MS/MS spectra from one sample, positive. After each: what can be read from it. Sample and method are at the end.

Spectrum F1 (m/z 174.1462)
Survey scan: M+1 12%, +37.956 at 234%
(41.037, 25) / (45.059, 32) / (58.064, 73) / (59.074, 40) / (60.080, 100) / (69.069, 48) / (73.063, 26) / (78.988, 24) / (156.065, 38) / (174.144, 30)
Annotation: The ion is C9H20NO2+. Retention time: 4.6 min. CE 20.
Peaks:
- 41.037 C3H5+
- 58.064 C3H8N+
- 60.080 C3H10N+
- 69.069 C5H9+
- 73.063 C4H9O+

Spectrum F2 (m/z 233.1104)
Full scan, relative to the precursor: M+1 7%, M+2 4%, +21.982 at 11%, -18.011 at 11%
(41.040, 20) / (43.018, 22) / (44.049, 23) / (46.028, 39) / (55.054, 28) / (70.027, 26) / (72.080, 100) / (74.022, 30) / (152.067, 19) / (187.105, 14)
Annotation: C9H17N2O5+; most likely C9H16N2O5 as [M+H]+. No structure assigned. Retention time: 4.7 min. CE 20.
Peaks:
- 43.018 C2H3O+
- 44.049 C2H6N+
- 46.028 CH4NO+
- 55.054 C4H7+
- 70.027 C3H4NO+
- 72.080 C4H10N+
- 74.022 C2H4NO2+
- 187.105 C8H15N2O3+

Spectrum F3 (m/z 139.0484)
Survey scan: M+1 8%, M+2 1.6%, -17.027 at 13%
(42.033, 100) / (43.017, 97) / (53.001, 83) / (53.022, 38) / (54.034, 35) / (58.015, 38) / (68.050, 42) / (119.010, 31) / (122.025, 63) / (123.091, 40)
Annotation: Best ion formula, uncertain: C6H7N2O2+. Retention time: 4.9 min. CE 20.
Peaks:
- 42.033 C2H4N+
- 43.017 C2H3O+
- 53.001 C3HO+
- 54.034 C3H4N+
- 68.050 C4H6N+
- 122.025 C6H4NO2+

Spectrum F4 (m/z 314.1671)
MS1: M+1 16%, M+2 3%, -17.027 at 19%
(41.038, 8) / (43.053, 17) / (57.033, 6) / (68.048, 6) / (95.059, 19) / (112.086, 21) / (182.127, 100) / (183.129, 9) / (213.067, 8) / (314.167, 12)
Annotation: C14H24N3O5+; most likely C14H23N3O5 as [M+H]+. No structure assigned. Retention time: 4.8 min. CE 20.
Peaks:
- 41.038 C3H5+
- 43.053 C3H7+
- 57.033 C3H5O+
- 68.048 C4H6N+
- 95.059 C5H7N2+
- 112.086 C5H10N3+
- 182.127 C9H16N3O+
- 314.167 C14H24N3O5+ precursor

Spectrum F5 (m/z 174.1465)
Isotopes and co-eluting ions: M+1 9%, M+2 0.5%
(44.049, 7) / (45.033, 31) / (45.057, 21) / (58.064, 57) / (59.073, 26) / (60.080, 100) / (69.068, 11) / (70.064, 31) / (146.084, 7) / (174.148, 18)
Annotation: The ion is C9H20NO2+. Likely class: Carboxylic acids and derivatives. Retention time: 4.6 min. CE 20.
Peaks:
- 44.049 C2H6N+
- 45.033 C2H5O+
- 58.064 C3H8N+
- 60.080 C3H10N+
- 69.068 C5H9+
- 70.064 C4H8N+
- 174.148 C9H20NO2+ precursor

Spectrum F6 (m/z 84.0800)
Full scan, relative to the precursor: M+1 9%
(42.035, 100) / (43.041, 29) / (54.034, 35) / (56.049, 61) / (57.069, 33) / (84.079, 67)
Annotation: The ion is C5H10N+. Likely class: Organonitrogen compounds. Possibly formed in the source. Retention time: 4.8 min. CE 20.
Peaks:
- 42.035 C2H4N+
- 54.034 C3H4N+
- 56.049 C3H6N+
- 57.069 C4H9+
- 84.079 C5H10N+ precursor

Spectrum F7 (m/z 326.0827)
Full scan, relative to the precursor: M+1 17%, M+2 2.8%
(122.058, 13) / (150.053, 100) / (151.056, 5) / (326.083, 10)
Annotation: C14H16NO8+; most likely C14H15NO8 as [M+H]+. No structure assigned. Likely class: Organooxygen compounds. Retention time: 4.8 min. CE 20.
Peaks:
- 122.058 C7H8NO+
- 150.053 C8H8NO2+
- 326.083 C14H16NO8+ precursor

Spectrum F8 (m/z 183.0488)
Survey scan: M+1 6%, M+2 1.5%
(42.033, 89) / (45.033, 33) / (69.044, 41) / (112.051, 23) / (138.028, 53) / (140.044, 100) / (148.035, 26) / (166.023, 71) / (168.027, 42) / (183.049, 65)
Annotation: The ion is C6H7N4O3+. Likely class: Imidazopyrimidines. Retention time: 4.8 min. CE 20.
Peaks:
- 42.033 C2H4N+
- 45.033 C2H5O+
- 69.044 C3H5N2+
- 112.051 C4H6N3O+
- 138.028 C5H4N3O2+
- 140.044 C5H6N3O2+
- 166.023 C6H4N3O3+
- 183.049 C6H7N4O3+ precursor

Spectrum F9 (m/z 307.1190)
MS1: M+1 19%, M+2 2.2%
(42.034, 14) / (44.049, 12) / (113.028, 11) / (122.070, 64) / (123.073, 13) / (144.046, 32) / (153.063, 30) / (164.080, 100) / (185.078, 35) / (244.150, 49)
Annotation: C14H19N4O2S+; most likely C14H19N4O2S as [M]+. No structure assigned. Likely class: Diazines. Retention time: 4.7 min. CE 20.
Peaks:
- 42.034 C2H4N+
- 44.049 C2H6N+
- 122.070 C6H8N3+
- 153.063 C7H9N2O2+
- 164.080 C8H10N3O+
Possible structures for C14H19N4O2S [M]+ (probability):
- CC(=O)Nc1nc(C)ncc1C[n+]1csc(CCO)c1C (in silico), p=0.13
- CC(=O)OCCc1sc[n+](Cc2cnc(C)nc2N)c1C, p=0.08
- not listed, p=0.79

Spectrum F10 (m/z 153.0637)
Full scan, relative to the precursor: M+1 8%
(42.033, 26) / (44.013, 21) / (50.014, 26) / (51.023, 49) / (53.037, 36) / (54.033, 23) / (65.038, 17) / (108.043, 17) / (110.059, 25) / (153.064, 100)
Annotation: C7H8N2O2, seen as [M+H]+; assigned to N1-Methyl-2-pyridone-5-carboxamide, Cn1cc(C(N)=O)ccc1=O. Retention time: 4.6 min. CE 20.
Peaks:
- 42.033 C2H4N+
- 44.013 CH2NO+
- 51.023 C4H3+
- 53.037 C4H5+
- 54.033 C3H4N+
- 65.038 C5H5+
- 108.043 C6H6NO+
- 110.059 C6H8NO+
- 153.064 C7H9N2O2+ precursor
Possible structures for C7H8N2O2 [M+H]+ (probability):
- N1-Methyl-2-pyridone-5-carboxamide, Cn1cc(C(N)=O)ccc1=O, p=0.94
- not listed, p=0.06

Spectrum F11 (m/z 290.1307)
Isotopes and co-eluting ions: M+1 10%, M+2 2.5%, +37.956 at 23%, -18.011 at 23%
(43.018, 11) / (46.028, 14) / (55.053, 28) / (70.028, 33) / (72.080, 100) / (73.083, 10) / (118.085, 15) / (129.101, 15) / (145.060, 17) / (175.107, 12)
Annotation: C11H20N3O6+; most likely C11H19N3O6 as [M+H]+. No structure assigned. Retention time: 4.8 min. CE 20.
Peaks:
- 43.018 C2H3O+
- 46.028 CH4NO+
- 55.053 C4H7+
- 70.028 C3H4NO+
- 72.080 C4H10N+
- 118.085 C5H12NO2+
- 129.101 C6H13N2O+
- 145.060 C5H9N2O3+
- 175.107 C7H15N2O3+
Possible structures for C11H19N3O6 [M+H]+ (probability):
- Asp-Gly-Val, CC(C)C(NC(=O)CNC(=O)C(N)CC(=O)O)C(=O)O, p=0.09
- CC(C)C(NC(=O)CNC(=O)CC(N)C(=O)O)C(=O)O (in silico), p=0.05
- not listed, p=0.86

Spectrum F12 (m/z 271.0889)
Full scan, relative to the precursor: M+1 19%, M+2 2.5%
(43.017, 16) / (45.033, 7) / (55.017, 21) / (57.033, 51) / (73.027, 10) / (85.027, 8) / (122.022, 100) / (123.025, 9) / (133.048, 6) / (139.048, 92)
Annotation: C11H15N2O6+; most likely C11H14N2O6 as [M+H]+. No structure assigned. Retention time: 4.9 min. CE 20.
Peaks:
- 43.017 C2H3O+
- 45.033 C2H5O+
- 55.017 C3H3O+
- 57.033 C3H5O+
- 73.027 C3H5O2+
- 85.027 C4H5O2+
- 122.022 C6H4NO2+
- 133.048 C5H9O4+
- 139.048 C6H7N2O2+

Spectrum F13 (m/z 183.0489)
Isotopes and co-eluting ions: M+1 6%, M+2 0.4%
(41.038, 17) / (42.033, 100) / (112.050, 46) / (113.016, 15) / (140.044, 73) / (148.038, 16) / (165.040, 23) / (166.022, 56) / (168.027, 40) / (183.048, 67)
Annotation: The ion is C6H7N4O3+. Likely class: Imidazopyrimidines. Retention time: 4.8 min. CE 20.
Peaks:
- 41.038 C3H5+
- 42.033 C2H4N+
- 112.050 C4H6N3O+
- 140.044 C5H6N3O2+
- 165.040 C6H5N4O2+
- 166.022 C6H4N3O3+
- 183.048 C6H7N4O3+ precursor

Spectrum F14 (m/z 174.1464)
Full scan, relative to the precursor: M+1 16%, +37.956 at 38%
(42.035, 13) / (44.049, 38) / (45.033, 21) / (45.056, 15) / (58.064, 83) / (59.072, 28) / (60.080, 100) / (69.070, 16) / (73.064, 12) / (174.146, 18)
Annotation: The ion is C9H20NO2+. Likely class: Carboxylic acids and derivatives. Retention time: 4.6 min. CE 20.
Peaks:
- 42.035 C2H4N+
- 44.049 C2H6N+
- 45.033 C2H5O+
- 58.064 C3H8N+
- 60.080 C3H10N+
- 69.070 C5H9+
- 73.064 C4H9O+
- 174.146 C9H20NO2+ precursor

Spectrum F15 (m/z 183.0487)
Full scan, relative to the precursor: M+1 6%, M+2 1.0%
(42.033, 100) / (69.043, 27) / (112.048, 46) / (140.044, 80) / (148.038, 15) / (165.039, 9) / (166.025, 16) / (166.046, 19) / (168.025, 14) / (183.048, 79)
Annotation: The ion is C6H7N4O3+. Likely class: Imidazopyrimidines. Retention time: 4.8 min. CE 20.
Peaks:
- 42.033 C2H4N+
- 69.043 C3H5N2+
- 112.048 C4H6N3O+
- 140.044 C5H6N3O2+
- 165.039 C6H5N4O2+
- 166.025 C6H4N3O3+
- 183.048 C6H7N4O3+ precursor

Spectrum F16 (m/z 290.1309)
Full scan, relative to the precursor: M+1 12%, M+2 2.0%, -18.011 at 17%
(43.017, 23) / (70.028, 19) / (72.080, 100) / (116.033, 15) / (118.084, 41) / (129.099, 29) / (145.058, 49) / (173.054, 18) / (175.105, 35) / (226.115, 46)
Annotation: C11H20N3O6+; most likely C11H19N3O6 as [M+H]+. No structure assigned. Retention time: 4.7 min. CE 20.
Peaks:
- 43.017 C2H3O+
- 70.028 C3H4NO+
- 72.080 C4H10N+
- 116.033 C4H6NO3+
- 118.084 C5H12NO2+
- 173.054 C6H9N2O4+
- 175.105 C7H15N2O3+
Possible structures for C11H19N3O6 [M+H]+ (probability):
- Asp-Gly-Val, CC(C)C(NC(=O)CNC(=O)C(N)CC(=O)O)C(=O)O, p=0.09
- CC(C)C(NC(=O)CNC(=O)CC(N)C(=O)O)C(=O)O (in silico), p=0.05
- not listed, p=0.86

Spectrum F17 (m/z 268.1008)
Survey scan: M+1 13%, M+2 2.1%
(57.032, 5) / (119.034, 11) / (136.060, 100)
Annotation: The ion is C10H14N5O4+. Likely class: Purine nucleosides. Retention time: 4.5 min. CE 20.
Peaks:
- 57.032 C3H5O+

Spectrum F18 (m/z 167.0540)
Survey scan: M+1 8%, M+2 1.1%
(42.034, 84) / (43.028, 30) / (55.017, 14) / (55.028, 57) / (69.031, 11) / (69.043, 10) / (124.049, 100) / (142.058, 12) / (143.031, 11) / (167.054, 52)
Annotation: C6H7N4O2+; most likely C6H6N4O2 as [M+H]+. No structure assigned. Likely class: Imidazopyrimidines. Retention time: 4.9 min. CE 20.
Peaks:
- 42.034 C2H4N+
- 55.017 C3H3O+
- 55.028 C2H3N2+
- 69.043 C3H5N2+
- 124.049 C5H6N3O+
- 167.054 C6H7N4O2+ precursor
Possible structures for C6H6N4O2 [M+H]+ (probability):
- 9-Methylxanthine, Cn1cnc2c(=O)[nH]c(=O)[nH]c21, p=0.06
- 7-methylxanthine, Cn1cnc2nc(O)nc(O)c21, p=0.05
- 5-amino-3-methylimidazo[4,5-d][1,3]oxazin-7-one, Cn1cnc2c(=O)oc(N)nc21, p=0.04
- not listed, p=0.85

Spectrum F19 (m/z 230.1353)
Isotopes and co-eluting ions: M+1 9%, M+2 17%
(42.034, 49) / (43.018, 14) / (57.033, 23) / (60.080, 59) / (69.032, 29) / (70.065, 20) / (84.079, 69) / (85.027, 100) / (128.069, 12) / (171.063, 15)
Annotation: The ion is C11H20NO4+. Retention time: 4.7 min. CE 20.
Peaks:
- 42.034 C2H4N+
- 43.018 C2H3O+
- 57.033 C3H5O+
- 60.080 C3H10N+
- 69.032 C4H5O+
- 70.065 C4H8N+
- 84.079 C5H10N+
- 85.027 C4H5O2+
- 128.069 C6H10NO2+
- 171.063 C8H11O4+

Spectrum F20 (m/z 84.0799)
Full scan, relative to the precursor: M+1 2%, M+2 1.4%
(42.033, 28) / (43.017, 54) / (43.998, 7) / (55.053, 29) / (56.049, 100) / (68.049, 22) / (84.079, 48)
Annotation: The ion is C5H10N+. Possibly formed in the source. Retention time: 4.8 min. CE 20.
Peaks:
- 42.033 C2H4N+
- 55.053 C4H7+
- 56.049 C3H6N+
- 68.049 C4H6N+
- 84.079 C5H10N+ precursor

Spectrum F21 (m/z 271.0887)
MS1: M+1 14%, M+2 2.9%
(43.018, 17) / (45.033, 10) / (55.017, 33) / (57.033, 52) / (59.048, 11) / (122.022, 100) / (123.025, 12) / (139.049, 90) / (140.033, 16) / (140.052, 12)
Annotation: C11H15N2O6+; most likely C11H14N2O6 as [M+H]+. No structure assigned. Retention time: 4.9 min. CE 20.
Peaks:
- 43.018 C2H3O+
- 45.033 C2H5O+
- 55.017 C3H3O+
- 57.033 C3H5O+
- 59.048 C3H7O+
- 122.022 C6H4NO2+
- 139.049 C6H7N2O2+
- 140.033 C6H6NO3+

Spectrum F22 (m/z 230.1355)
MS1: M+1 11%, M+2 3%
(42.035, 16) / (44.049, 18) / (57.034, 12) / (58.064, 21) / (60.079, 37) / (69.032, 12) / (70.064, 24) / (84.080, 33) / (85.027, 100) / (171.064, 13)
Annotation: The ion is C11H20NO4+. Retention time: 4.7 min. CE 20.
Peaks:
- 42.035 C2H4N+
- 44.049 C2H6N+
- 57.034 C3H5O+
- 58.064 C3H8N+
- 60.079 C3H10N+
- 69.032 C4H5O+
- 70.064 C4H8N+
- 84.080 C5H10N+
- 85.027 C4H5O2+
- 171.064 C8H11O4+

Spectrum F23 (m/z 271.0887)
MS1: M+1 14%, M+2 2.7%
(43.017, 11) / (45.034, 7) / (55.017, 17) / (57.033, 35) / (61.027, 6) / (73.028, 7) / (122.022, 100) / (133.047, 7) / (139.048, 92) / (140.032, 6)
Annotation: C11H15N2O6+; most likely C11H14N2O6 as [M+H]+. No structure assigned. Retention time: 4.9 min. CE 20.
Peaks:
- 43.017 C2H3O+
- 45.034 C2H5O+
- 55.017 C3H3O+
- 57.033 C3H5O+
- 61.027 C2H5O2+
- 73.028 C3H5O2+
- 122.022 C6H4NO2+
- 139.048 C6H7N2O2+
- 140.032 C6H6NO3+

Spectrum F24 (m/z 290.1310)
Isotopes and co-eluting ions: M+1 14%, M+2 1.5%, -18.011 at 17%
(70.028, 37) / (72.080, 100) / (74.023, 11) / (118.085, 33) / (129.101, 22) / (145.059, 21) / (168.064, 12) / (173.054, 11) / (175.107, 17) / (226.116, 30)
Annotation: C11H20N3O6+; most likely C11H19N3O6 as [M+H]+. No structure assigned. Retention time: 4.7 min. CE 20.
Peaks:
- 70.028 C3H4NO+
- 72.080 C4H10N+
- 74.023 C2H4NO2+
- 118.085 C5H12NO2+
- 129.101 C6H13N2O+
- 145.059 C5H9N2O3+
- 168.064 C8H10NO3+
- 173.054 C6H9N2O4+
- 175.107 C7H15N2O3+
- 226.116 C10H16N3O3+
Possible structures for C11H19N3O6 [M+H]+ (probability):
- Asp-Gly-Val, CC(C)C(NC(=O)CNC(=O)C(N)CC(=O)O)C(=O)O, p=0.09
- CC(C)C(NC(=O)CNC(=O)CC(N)C(=O)O)C(=O)O (in silico), p=0.05
- not listed, p=0.86

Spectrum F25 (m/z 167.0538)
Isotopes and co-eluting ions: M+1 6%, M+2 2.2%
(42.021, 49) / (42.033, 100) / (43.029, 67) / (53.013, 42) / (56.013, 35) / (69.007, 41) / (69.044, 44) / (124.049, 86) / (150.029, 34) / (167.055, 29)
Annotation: Best ion formula, uncertain: C6H7N4O2+. Retention time: 4.9 min. CE 20.
Peaks:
- 42.033 C2H4N+
- 53.013 C2HN2+
- 56.013 C2H2NO+
- 69.007 C2HN2O+
- 69.044 C3H5N2+
- 124.049 C5H6N3O+
- 150.029 C6H4N3O2+
- 167.055 C6H7N4O2+ precursor

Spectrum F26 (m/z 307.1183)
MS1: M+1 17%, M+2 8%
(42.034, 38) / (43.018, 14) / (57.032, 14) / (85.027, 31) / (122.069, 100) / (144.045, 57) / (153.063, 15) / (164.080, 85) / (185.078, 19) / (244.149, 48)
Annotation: C14H19N4O2S+; most likely C14H19N4O2S as [M]+. No structure assigned. Likely class: Diazines. Retention time: 4.7 min. CE 20.
Peaks:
- 42.034 C2H4N+
- 43.018 C2H3O+
- 85.027 C4H5O2+
- 122.069 C6H8N3+
- 164.080 C8H10N3O+
Possible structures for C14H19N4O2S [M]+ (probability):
- CC(=O)Nc1nc(C)ncc1C[n+]1csc(CCO)c1C (in silico), p=0.13
- CC(=O)OCCc1sc[n+](Cc2cnc(C)nc2N)c1C, p=0.08
- not listed, p=0.79

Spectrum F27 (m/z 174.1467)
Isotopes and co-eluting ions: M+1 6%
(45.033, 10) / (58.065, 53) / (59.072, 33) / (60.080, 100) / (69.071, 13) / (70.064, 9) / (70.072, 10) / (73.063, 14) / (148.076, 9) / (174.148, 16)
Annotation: The ion is C9H20NO2+. Retention time: 4.6 min. CE 20.
Peaks:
- 45.033 C2H5O+
- 58.065 C3H8N+
- 60.080 C3H10N+
- 69.071 C5H9+
- 70.064 C4H8N+
- 73.063 C4H9O+
- 174.148 C9H20NO2+ precursor

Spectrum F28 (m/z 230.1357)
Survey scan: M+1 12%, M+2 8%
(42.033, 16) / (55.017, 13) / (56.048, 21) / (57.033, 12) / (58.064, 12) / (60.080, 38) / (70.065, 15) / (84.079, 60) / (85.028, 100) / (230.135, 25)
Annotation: The ion is C11H20NO4+. Retention time: 4.7 min. CE 20.
Peaks:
- 42.033 C2H4N+
- 55.017 C3H3O+
- 56.048 C3H6N+
- 57.033 C3H5O+
- 58.064 C3H8N+
- 60.080 C3H10N+
- 70.065 C4H8N+
- 84.079 C5H10N+
- 85.028 C4H5O2+

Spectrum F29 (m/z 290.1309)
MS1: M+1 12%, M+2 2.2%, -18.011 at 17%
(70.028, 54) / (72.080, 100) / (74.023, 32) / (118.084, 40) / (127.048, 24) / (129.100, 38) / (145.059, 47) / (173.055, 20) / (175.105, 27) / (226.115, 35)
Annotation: C11H20N3O6+; most likely C11H19N3O6 as [M+H]+. No structure assigned. Retention time: 4.7 min. CE 20.
Peaks:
- 70.028 C3H4NO+
- 72.080 C4H10N+
- 74.023 C2H4NO2+
- 118.084 C5H12NO2+
- 129.100 C6H13N2O+
- 145.059 C5H9N2O3+
- 173.055 C6H9N2O4+
- 175.105 C7H15N2O3+
Possible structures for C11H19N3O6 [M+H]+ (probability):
- Asp-Gly-Val, CC(C)C(NC(=O)CNC(=O)C(N)CC(=O)O)C(=O)O, p=0.09
- CC(C)C(NC(=O)CNC(=O)CC(N)C(=O)O)C(=O)O (in silico), p=0.05
- not listed, p=0.86

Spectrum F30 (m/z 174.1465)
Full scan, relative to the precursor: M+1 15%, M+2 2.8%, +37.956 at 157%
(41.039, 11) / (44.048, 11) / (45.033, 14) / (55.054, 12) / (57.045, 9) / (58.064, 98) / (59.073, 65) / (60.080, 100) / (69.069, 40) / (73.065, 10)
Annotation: The ion is C9H20NO2+. Likely class: Carboxylic acids and derivatives. Retention time: 4.6 min. CE 20.
Peaks:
- 41.039 C3H5+
- 44.048 C2H6N+
- 45.033 C2H5O+
- 55.054 C4H7+
- 58.064 C3H8N+
- 60.080 C3H10N+
- 69.069 C5H9+
- 73.065 C4H9O+

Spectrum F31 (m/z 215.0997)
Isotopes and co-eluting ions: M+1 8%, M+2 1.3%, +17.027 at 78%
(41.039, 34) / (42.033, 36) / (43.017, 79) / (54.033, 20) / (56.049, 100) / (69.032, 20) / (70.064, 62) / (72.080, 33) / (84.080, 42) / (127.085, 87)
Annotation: Best ion formula, uncertain: C9H15N2O4+. This ion alone may not settle the call. Retention time: 4.8 min. CE 20.
Peaks:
- 41.039 C3H5+
- 42.033 C2H4N+
- 43.017 C2H3O+
- 54.033 C3H4N+
- 56.049 C3H6N+
- 69.032 C4H5O+
- 70.064 C4H8N+
- 72.080 C4H10N+
- 84.080 C5H10N+
- 127.085 C6H11N2O+

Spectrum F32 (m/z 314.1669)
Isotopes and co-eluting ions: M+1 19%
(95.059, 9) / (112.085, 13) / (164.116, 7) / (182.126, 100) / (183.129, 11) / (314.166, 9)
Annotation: C14H24N3O5+; most likely C14H23N3O5 as [M+H]+. No structure assigned. Retention time: 4.9 min. CE 20.
Peaks:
- 95.059 C5H7N2+
- 112.085 C5H10N3+
- 164.116 C9H14N3+
- 182.126 C9H16N3O+
- 314.166 C14H24N3O5+ precursor

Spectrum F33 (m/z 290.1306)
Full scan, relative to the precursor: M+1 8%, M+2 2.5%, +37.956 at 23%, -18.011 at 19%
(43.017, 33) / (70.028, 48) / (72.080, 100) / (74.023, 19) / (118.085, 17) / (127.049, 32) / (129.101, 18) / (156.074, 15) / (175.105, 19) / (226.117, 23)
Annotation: C11H20N3O6+; most likely C11H19N3O6 as [M+H]+. No structure assigned. Retention time: 4.8 min. CE 20.
Peaks:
- 43.017 C2H3O+
- 70.028 C3H4NO+
- 72.080 C4H10N+
- 74.023 C2H4NO2+
- 118.085 C5H12NO2+
- 127.049 C5H7N2O2+
- 129.101 C6H13N2O+
- 156.074 C6H10N3O2+
- 175.105 C7H15N2O3+
- 226.117 C10H16N3O3+
Possible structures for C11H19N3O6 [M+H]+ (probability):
- Asp-Gly-Val, CC(C)C(NC(=O)CNC(=O)C(N)CC(=O)O)C(=O)O, p=0.09
- CC(C)C(NC(=O)CNC(=O)CC(N)C(=O)O)C(=O)O (in silico), p=0.05
- not listed, p=0.86

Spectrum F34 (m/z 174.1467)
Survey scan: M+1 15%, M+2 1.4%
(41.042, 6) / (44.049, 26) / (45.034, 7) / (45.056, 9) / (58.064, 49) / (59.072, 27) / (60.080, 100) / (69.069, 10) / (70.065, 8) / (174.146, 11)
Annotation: The ion is C9H20NO2+. Likely class: Carboxylic acids and derivatives. Retention time: 4.6 min. CE 20.
Peaks:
- 44.049 C2H6N+
- 45.034 C2H5O+
- 58.064 C3H8N+
- 60.080 C3H10N+
- 69.069 C5H9+
- 70.065 C4H8N+

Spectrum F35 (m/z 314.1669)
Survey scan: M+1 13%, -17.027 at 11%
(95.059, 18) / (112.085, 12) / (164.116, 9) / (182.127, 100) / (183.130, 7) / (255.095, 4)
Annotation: C14H24N3O5+; most likely C14H23N3O5 as [M+H]+. No structure assigned. Retention time: 4.8 min. CE 20.
Peaks:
- 95.059 C5H7N2+
- 112.085 C5H10N3+
- 164.116 C9H14N3+
- 182.127 C9H16N3O+
- 255.095 C11H15N2O5+

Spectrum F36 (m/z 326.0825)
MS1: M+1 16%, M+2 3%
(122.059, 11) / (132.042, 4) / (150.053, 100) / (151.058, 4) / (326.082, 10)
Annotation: C14H16NO8+; most likely C14H15NO8 as [M+H]+. No structure assigned. Likely class: Organooxygen compounds. Retention time: 4.8 min. CE 20.
Peaks:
- 122.059 C7H8NO+
- 132.042 C8H6NO+
- 150.053 C8H8NO2+
- 326.082 C14H16NO8+ precursor

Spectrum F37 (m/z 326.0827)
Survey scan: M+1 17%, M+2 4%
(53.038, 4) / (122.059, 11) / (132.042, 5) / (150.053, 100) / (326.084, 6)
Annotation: C14H16NO8+; most likely C14H15NO8 as [M+H]+. No structure assigned. Likely class: Organooxygen compounds. Retention time: 4.7 min. CE 20.
Peaks:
- 53.038 C4H5+
- 122.059 C7H8NO+
- 150.053 C8H8NO2+
- 326.084 C14H16NO8+ precursor

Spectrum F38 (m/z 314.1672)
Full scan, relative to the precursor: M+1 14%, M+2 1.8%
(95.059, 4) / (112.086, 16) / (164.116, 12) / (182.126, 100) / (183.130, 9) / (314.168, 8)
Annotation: C14H24N3O5+; most likely C14H23N3O5 as [M+H]+. No structure assigned. Retention time: 4.8 min. CE 20.
Peaks:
- 95.059 C5H7N2+
- 112.086 C5H10N3+
- 164.116 C9H14N3+
- 182.126 C9H16N3O+
- 314.168 C14H24N3O5+ precursor

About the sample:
Species: Homo sapiens
Acquired on: Bruker TIMS tof MS
Material: urine
Extract: FASP filtrate
This injection: factor: Metabolite peak Area; chromatography: Reversed phase; Bruker Intensity Solo 1.8 C18-2 (2.1 × 100 mm 1.8 μm 90 Å); sample source: Urine
Project: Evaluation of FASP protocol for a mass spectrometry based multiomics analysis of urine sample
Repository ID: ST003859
